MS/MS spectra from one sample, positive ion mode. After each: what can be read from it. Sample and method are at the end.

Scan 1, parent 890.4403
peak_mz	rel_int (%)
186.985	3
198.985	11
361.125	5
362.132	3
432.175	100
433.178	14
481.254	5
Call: Unknown. RT 6.8 min.

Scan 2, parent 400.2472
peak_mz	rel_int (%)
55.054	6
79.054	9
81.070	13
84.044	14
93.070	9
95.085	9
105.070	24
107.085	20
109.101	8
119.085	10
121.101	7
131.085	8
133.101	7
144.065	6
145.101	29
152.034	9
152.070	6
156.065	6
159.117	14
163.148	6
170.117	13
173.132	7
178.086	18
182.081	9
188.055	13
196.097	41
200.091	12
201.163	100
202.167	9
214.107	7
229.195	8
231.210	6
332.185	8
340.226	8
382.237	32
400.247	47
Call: Tentative: Altersetin (C24H33NO4, [M+H]+), CC=CC=CC1C=CC2CC(C)CCC2C1(C)C(O)=C1C(=O)C(C(C)O)N=C1O, or a close isomer. Ambiguous: CC=CC=CC1C=CC2CC(C)CCC2C1(C)C(=O)c1c(O)[nH]c(C(C)O)c1O fits too. Class: Pyrrolines. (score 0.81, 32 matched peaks). RT 6.7 min.
Fragment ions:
79.054 C6H7+
81.070 C6H9+
84.044 C4H6NO+
93.070 C7H9+
95.085 C7H11+
105.070 C8H9+
107.085 C8H11+
109.101 C8H13+
119.085 C9H11+
131.085 C10H11+
133.101 C10H13+
145.101 C11H13+
152.034 C7H6NO3+
152.070 C8H10NO2+
156.065 C7H10NO3+
159.117 C12H15+
163.148 C12H19+
173.132 C13H17+
178.086 C10H12NO2+
182.081 C9H12NO3+
196.097 C10H14NO3+
201.163 C15H21+
332.185 C19H26NO4+ (loss of C5H8)
382.237 C24H32NO3+ (loss of H2O)
400.247 C24H34NO4+ precursor

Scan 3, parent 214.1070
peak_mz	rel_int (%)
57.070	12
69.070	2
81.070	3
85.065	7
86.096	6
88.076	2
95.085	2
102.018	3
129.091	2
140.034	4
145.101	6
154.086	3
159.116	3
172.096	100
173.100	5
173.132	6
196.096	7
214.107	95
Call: The ion is C10H16NO4+. Estimated probability 1.00. RT 6.6 min.
Fragment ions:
57.070 C4H9+
85.065 C5H9O+
86.096 C5H12N+
172.096 C8H14NO3+ (loss of C2H2O)
196.096 C10H14NO3+ (loss of H2O)
214.107 C10H16NO4+ precursor

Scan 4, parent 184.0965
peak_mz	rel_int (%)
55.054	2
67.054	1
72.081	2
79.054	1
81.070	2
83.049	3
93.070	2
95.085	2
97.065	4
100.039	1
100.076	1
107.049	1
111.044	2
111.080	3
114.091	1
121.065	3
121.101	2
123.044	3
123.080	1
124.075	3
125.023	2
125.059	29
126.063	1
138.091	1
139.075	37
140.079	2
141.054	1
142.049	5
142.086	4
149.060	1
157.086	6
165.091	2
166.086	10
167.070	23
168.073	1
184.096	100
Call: Ion C9H14NO3+, likely [M+H]+ of C9H13NO3; structure open. Estimated probability 0.92. RT 6.7 min.
Chance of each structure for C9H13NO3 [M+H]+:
3-Aipta, CC(=O)C1=C(O)C(C(C)C)NC1=O, p=0.15
none of these, p=0.85
Fragment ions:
55.054 C4H7+
72.081 C4H10N+
81.070 C6H9+
83.049 C5H7O+
93.070 C7H9+ (loss of C2H5NO3)
95.085 C7H11+ (loss of C2H3NO3)
97.065 C6H9O+ (loss of C3H5NO2)
111.044 C6H7O2+ (loss of C3H7NO)
111.080 C7H11O+ (loss of C2H3NO2)
121.065 C8H9O+ (loss of CH5NO2)
123.044 C7H7O2+ (loss of C2H7NO)
124.075 C7H10NO+ (loss of C2H4O2)
125.023 C6H5O3+ (loss of C3H9N)
125.059 C7H9O2+ (loss of C2H5NO)
139.075 C8H11O2+ (loss of CH3NO)
142.049 C6H8NO3+ (loss of C3H6)
142.086 C7H12NO2+ (loss of C2H2O)
157.086 C8H13O3+ (loss of HCN)
166.086 C9H12NO2+ (loss of H2O)
167.070 C9H11O3+ (loss of NH3)
184.096 C9H14NO3+ precursor

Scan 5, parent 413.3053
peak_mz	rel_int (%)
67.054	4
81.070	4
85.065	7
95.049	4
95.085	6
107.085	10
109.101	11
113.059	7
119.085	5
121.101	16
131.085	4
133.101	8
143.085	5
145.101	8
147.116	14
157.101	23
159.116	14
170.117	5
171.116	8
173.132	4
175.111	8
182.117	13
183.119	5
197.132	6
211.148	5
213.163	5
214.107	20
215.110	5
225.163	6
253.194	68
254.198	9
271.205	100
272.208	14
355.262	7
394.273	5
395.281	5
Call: The ion is C27H41O3+. Class: Steroids and steroid derivatives. Estimated probability 0.99. RT 6.6 min.
Fragment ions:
67.054 C5H7+
81.070 C6H9+
85.065 C5H9O+
95.085 C7H11+
107.085 C8H11+
109.101 C8H13+
113.059 C6H9O2+
119.085 C9H11+
133.101 C10H13+
143.085 C11H11+
145.101 C11H13+
147.116 C11H15+
157.101 C12H13+
159.116 C12H15+
171.116 C13H15+
173.132 C13H17+
175.111 C12H15O+
197.132 C15H17+
211.148 C16H19+
213.163 C16H21+
225.163 C17H21+
253.194 C19H25+
271.205 C19H27O+
355.262 C24H35O2+ (loss of C3H6O)

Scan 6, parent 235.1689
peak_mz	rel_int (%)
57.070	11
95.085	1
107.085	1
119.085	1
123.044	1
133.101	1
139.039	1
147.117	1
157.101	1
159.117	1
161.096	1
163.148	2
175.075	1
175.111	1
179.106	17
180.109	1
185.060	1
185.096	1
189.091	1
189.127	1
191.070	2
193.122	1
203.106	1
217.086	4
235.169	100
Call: Ion C15H23O2+, likely [M+H]+ of C15H22O2; structure open. Estimated probability 0.95. RT 6.7 min.
Chance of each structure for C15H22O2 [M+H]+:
3,5-Ditert-butyl-4-hydroxybenzaldehyde, CC(C)(C)c1cc(C=O)cc(C(C)(C)C)c1O, p=0.38
3,5-Di-tert-butylsalicylaldehyde, CC(C)(C)c1cc(C=O)c(O)c(C(C)(C)C)c1, p=0.19
3,5-Di-tert-butylbenzoic acid, CC(C)(C)c1cc(C(=O)O)cc(C(C)(C)C)c1, p=0.04
none of these, p=0.39
Fragment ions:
57.070 C4H9+
95.085 C7H11+
119.085 C9H11+
123.044 C7H7O2+
147.117 C11H15+ (loss of C4H8O2)
157.101 C12H13+ (loss of C3H10O2)
159.117 C12H15+ (loss of C3H8O2)
161.096 C11H13O+ (loss of C4H10O)
163.148 C12H19+ (loss of C3H4O2)
175.111 C12H15O+ (loss of C3H8O)
179.106 C11H15O2+ (loss of C4H8)
189.127 C13H17O+ (loss of C2H6O)
235.169 C15H23O2+ precursor

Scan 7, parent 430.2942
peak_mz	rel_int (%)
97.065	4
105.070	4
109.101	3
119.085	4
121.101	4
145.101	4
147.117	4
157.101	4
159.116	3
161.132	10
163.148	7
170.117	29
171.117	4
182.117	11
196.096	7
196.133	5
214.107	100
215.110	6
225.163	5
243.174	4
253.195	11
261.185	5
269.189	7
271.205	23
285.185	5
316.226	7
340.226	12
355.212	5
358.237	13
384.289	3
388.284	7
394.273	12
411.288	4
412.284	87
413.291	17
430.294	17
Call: Level 3: C26H39NO4 | [M+H]+ | CCC(C)c1c(O)c(C(=O)C2C3C(C)CC(C)CC3C=CC2C2(C)OC2C)c(O)n1C or isomer. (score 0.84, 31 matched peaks). RT 6.7 min.
Fragment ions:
97.065 C6H9O+
105.070 C8H9+
109.101 C8H13+
119.085 C9H11+
145.101 C11H13+
147.117 C11H15+
159.116 C12H15+
161.132 C12H17+
163.148 C12H19+
170.117 C9H16NO2+
171.117 C13H15+
182.117 C10H16NO2+
196.096 C10H14NO3+
196.133 C11H18NO2+
214.107 C10H16NO4+
225.163 C17H21+
243.174 C17H23O+
261.185 C17H25O2+
285.185 C19H25O2+
316.226 C20H30NO2+
340.226 C22H30NO2+ (loss of C4H10O2)
358.237 C22H32NO3+ (loss of C4H8O)
384.289 C25H38NO2+ (loss of CH2O2)
388.284 C24H38NO3+ (loss of C2H2O)
394.273 C26H36NO2+ (loss of 2 H2O)
412.284 C26H38NO3+ (loss of H2O)
430.294 C26H40NO4+ precursor

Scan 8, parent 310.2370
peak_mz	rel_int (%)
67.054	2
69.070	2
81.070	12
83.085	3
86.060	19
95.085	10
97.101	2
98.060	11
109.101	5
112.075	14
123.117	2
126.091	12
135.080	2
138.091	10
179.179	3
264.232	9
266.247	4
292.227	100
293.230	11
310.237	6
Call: The ion is C18H32NO3+. Estimated probability 1.00. RT 6.7 min.
Fragment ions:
81.070 C6H9+
86.060 C4H8NO+
95.085 C7H11+
98.060 C5H8NO+
109.101 C8H13+
112.075 C6H10NO+
126.091 C7H12NO+
138.091 C8H12NO+
264.232 C17H30NO+ (loss of CH2O2)
266.247 C17H32NO+ (loss of CO2)
292.227 C18H30NO2+ (loss of H2O)
310.237 C18H32NO3+ precursor

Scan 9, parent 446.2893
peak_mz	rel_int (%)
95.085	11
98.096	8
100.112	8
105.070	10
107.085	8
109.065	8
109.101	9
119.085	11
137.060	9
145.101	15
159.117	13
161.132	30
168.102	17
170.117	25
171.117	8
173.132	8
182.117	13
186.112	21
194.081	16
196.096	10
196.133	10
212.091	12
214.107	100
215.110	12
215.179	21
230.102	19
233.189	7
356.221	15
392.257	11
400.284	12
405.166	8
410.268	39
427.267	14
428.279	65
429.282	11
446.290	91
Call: Ion C26H40NO5+, likely [M+H]+ of C26H39NO5; structure open. Estimated probability 0.93. RT 6.8 min.
Fragment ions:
95.085 C7H11+
98.096 C6H12N+
100.112 C6H14N+
105.070 C8H9+
107.085 C8H11+
109.065 C7H9O+
109.101 C8H13+
119.085 C9H11+
137.060 C8H9O2+
145.101 C11H13+
159.117 C12H15+
161.132 C12H17+
168.102 C9H14NO2+
170.117 C9H16NO2+
171.117 C13H15+
173.132 C13H17+
182.117 C10H16NO2+
186.112 C9H16NO3+
194.081 C10H12NO3+
196.096 C10H14NO3+
196.133 C11H18NO2+
212.091 C10H14NO4+
214.107 C10H16NO4+
215.179 C16H23+
230.102 C10H16NO5+
233.189 C16H25O+
356.221 C22H30NO3+ (loss of C4H10O2)
392.257 C26H34NO2+ (loss of 3 H2O)
400.284 C25H38NO3+ (loss of CH2O2)
410.268 C26H36NO3+ (loss of 2 H2O)
428.279 C26H38NO4+ (loss of H2O)
446.290 C26H40NO5+ precursor

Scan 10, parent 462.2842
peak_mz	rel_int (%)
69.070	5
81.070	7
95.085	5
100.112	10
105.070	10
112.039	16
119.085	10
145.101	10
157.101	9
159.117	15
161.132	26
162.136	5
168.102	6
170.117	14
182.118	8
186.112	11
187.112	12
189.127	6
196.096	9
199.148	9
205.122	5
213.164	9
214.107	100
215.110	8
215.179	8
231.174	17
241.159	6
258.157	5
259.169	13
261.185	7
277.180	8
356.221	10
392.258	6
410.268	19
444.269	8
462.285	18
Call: Ion C26H40NO6+, likely [M+H]+ of C26H39NO6; structure open. Estimated probability 0.92. RT 6.8 min.
Fragment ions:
69.070 C5H9+
81.070 C6H9+
95.085 C7H11+
100.112 C6H14N+
105.070 C8H9+
112.039 C5H6NO2+
119.085 C9H11+
145.101 C11H13+
157.101 C12H13+
159.117 C12H15+
161.132 C12H17+
168.102 C9H14NO2+
170.117 C9H16NO2+
182.118 C10H16NO2+
186.112 C9H16NO3+
187.112 C13H15O+
189.127 C13H17O+
196.096 C10H14NO3+
199.148 C15H19+
205.122 C13H17O2+
213.164 C16H21+
214.107 C10H16NO4+
215.179 C16H23+
231.174 C16H23O+
241.159 C17H21O+
259.169 C17H23O2+
261.185 C17H25O2+
277.180 C17H25O3+
356.221 C22H30NO3+
462.285 C26H40NO6+ precursor

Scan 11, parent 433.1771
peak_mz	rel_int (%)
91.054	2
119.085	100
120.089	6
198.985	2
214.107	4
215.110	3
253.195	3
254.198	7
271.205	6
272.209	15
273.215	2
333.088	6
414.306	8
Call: No annotation. RT 6.8 min.

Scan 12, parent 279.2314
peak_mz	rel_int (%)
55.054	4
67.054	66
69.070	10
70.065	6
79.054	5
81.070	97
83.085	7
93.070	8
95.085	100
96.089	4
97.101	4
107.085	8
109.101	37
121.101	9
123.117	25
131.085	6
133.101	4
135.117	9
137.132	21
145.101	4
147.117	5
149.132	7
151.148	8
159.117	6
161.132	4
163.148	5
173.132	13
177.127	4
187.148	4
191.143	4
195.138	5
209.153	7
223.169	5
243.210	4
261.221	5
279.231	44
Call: The ion is C18H31O2+. Class: Fatty Acyls. Estimated probability 1.00. RT 6.6 min.
Fragment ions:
67.054 C5H7+
69.070 C5H9+
79.054 C6H7+
81.070 C6H9+
83.085 C6H11+
93.070 C7H9+
95.085 C7H11+
97.101 C7H13+
107.085 C8H11+
109.101 C8H13+
123.117 C9H15+
131.085 C10H11+
133.101 C10H13+
135.117 C10H15+
137.132 C10H17+
145.101 C11H13+
147.117 C11H15+
149.132 C11H17+
151.148 C11H19+
161.132 C12H17+
163.148 C12H19+
177.127 C12H17O+
191.143 C13H19O+ (loss of C5H12O)
195.138 C12H19O2+ (loss of C6H12)
209.153 C13H21O2+ (loss of C5H10)
223.169 C14H23O2+ (loss of C4H8)
243.210 C18H27+ (loss of 2 H2O)
261.221 C18H29O+ (loss of H2O)
279.231 C18H31O2+ precursor

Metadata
Sample origin: Alternaria
Mass spectrometer: Q Exactive
Preparation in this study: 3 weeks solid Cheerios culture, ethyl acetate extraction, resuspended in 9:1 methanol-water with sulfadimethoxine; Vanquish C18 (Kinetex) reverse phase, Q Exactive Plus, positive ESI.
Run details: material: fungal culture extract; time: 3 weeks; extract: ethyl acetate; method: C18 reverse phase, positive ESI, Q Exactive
Project: Chemical and Genetic Fungal Diversity
MassIVE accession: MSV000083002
